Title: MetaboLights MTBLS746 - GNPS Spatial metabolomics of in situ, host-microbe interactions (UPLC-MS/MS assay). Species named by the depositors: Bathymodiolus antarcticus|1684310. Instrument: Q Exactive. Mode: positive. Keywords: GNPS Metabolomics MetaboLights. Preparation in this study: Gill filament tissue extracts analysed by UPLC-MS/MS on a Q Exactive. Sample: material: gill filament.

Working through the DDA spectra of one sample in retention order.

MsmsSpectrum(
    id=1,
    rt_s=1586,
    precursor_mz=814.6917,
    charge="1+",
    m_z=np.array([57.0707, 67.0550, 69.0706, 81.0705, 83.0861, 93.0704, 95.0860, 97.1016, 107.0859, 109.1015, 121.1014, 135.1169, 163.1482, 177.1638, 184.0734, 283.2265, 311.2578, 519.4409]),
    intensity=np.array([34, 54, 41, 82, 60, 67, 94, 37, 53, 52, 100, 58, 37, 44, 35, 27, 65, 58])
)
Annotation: Formula only (level 4): C51H88O6, [M+NH4]+.

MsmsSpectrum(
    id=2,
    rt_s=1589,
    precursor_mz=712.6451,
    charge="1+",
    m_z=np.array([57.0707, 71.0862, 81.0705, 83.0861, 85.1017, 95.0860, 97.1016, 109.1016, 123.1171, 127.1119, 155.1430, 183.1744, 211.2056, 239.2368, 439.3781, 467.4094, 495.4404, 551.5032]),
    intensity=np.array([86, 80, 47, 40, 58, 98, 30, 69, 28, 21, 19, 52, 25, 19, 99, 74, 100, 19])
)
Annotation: Assigned ions: 495.4404 C31H59O4+, 439.3781 C27H51O4+. Level 3: TG 40:0 | C43H82O6 | [M+NH4]+.

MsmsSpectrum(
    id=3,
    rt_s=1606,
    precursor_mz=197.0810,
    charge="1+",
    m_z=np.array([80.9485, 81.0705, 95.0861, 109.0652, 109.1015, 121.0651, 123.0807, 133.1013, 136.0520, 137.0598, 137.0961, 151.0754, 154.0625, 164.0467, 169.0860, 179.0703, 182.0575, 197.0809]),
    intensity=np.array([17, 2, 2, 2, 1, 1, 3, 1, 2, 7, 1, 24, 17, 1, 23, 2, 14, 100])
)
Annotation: The ion is C10H13O4+.

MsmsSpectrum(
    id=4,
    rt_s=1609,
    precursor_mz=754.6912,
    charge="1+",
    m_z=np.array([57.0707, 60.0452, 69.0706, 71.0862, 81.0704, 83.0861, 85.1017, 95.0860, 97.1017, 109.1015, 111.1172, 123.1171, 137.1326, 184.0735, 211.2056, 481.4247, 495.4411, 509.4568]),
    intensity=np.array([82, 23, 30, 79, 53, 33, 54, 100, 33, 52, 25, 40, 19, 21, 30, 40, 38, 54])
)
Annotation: The ion is C46H92NO6+. Class: Glycerolipids.

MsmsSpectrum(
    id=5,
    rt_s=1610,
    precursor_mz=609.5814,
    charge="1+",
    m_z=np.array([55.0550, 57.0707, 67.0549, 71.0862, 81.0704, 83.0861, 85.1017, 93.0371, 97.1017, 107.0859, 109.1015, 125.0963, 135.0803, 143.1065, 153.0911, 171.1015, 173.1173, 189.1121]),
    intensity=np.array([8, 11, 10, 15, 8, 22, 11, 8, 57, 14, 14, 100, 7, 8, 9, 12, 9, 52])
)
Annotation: Main product ions: 189.1121 C9H17O4+, 125.0963 C8H13O+, 109.1015 C8H13+, 97.1017 C7H13+, 83.0861 C6H11+, 71.0862 C5H11+. The ion is C39H77O4+.

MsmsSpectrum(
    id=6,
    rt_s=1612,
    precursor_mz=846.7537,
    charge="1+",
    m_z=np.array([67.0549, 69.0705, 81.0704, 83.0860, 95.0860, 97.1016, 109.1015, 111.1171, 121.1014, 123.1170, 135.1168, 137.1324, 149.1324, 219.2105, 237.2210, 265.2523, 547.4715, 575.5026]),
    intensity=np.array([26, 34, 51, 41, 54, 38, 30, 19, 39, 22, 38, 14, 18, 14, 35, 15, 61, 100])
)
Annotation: Level 3: TG 50:3 | C53H96O6 | [M+NH4]+.

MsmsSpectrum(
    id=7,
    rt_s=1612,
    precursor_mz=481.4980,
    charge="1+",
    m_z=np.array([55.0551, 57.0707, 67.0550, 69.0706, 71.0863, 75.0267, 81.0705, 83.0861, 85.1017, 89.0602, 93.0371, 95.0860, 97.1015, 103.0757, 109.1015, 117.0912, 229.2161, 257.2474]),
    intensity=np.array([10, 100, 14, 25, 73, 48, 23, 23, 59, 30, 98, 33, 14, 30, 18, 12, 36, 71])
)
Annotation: Peaks explained: 257.2474 C16H33O2+, 71.0863 C5H11+, 57.0707 C4H9+. The ion is C32H65O2+.

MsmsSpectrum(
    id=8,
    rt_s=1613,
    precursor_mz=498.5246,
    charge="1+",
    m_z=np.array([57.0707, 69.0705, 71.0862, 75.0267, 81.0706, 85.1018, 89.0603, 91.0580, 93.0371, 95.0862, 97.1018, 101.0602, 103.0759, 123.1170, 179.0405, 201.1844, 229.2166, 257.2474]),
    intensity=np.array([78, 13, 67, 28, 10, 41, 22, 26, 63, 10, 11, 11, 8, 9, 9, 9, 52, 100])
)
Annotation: The ion is C32H68NO2+. This ion alone may not settle the call.
